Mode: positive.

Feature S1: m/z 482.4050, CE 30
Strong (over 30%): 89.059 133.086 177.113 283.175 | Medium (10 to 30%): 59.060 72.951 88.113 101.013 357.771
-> Ion formula C25H56NO7+; adduct and structure open. Class: Organooxygen compounds. Retention time: 15.1 min.
Fragment ions: 283.175 = C12H27O7+

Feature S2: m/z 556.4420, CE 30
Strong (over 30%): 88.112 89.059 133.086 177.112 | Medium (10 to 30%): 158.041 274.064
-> Ion formula C28H62NO9+; adduct and structure open. Class: Organooxygen compounds. Retention time: 15.1 min.
Fragment ions: 89.059 = C4H9O2+ | 133.086 = C6H13O3+ | 177.112 = C8H17O4+

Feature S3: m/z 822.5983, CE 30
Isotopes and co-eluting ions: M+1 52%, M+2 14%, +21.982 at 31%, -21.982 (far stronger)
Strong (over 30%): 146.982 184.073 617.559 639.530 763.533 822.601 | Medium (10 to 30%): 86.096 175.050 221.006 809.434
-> Tentative composition C45H86NNaO8P+. Retention time: 15.1 min.
Fragment ions: 86.096 = C5H12N+ | 146.982 = C2H5NaO4P+ | 175.050 = C5H13NaO3P+ | 822.601 = C45H86NNaO8P+ precursor

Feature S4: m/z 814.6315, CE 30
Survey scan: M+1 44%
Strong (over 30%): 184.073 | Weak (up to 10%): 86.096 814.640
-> PC 38:2, C46H88NO8P, [M+H]+; phosphatidylcholine by its class-specific fragments. Retention time: 15.2 min.
Fragment ions: 184.073 = C5H15NO4P+ | 814.640 = C46H89NO8P+ precursor

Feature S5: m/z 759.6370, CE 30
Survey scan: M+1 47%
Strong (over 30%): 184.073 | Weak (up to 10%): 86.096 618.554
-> [M+H]+ of SM 38:1;O2, C43H87N2O6P. Retention time: 15.2 min.
Fragment ions: 184.073 = C5H15NO4P+

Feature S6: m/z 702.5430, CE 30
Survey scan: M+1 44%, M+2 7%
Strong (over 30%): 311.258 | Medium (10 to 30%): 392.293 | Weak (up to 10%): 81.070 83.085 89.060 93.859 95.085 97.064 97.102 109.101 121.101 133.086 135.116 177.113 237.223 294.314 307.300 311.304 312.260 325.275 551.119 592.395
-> Ion formula C39H77NO7P+; adduct and structure open. Class: Glycerophospholipids. Retention time: 15.2 min.
Fragment ions: 83.085 = C6H11+ | 95.085 = C7H11+ | 97.102 = C7H13+ | 109.101 = C8H13+ | 121.101 = C9H13+ | 135.116 = C10H15+ | 294.314 = C20H40N+ | 307.300 = C21H39O+ | 311.258 = C19H35O3+

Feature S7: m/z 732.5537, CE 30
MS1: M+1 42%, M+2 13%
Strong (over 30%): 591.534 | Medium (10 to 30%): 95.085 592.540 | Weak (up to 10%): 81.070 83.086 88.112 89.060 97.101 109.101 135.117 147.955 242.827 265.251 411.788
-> phosphatidylethanolamine; PE 35:1; C40H78NO8P; [M+H]+. Retention time: 15.2 min.
Fragment ions: 81.070 = C6H9+ | 95.085 = C7H11+ | 97.101 = C7H13+ | 109.101 = C8H13+ | 135.117 = C10H15+ | 591.534 = C38H71O4+

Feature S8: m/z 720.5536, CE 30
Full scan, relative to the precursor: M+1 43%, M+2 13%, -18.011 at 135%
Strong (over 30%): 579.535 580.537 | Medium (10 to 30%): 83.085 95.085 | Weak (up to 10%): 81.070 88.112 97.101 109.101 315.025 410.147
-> [M+H]+ of PE 34:0, C39H78NO8P (rule-based lipid annotation). Retention time: 15.2 min.
Fragment ions: 81.070 = C6H9+ | 83.085 = C6H11+ | 88.112 = C5H14N+ | 95.085 = C7H11+ | 97.101 = C7H13+ | 109.101 = C8H13+ | 579.535 = C37H71O4+

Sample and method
Organism: Caenorhabditis elegans
MS platform: Thermo Orbitrap ID-X Tribrid
Study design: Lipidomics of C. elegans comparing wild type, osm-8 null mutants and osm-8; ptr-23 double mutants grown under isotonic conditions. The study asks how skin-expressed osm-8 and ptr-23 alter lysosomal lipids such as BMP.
Time: day 1 adult
Method: positive mode lipidomics, C18
Genotype: osm-8(dr170) mutant
Material: whole worms (day 1 adults)
Medium: NGM plates with OP50, 51 mM NaCl
Project: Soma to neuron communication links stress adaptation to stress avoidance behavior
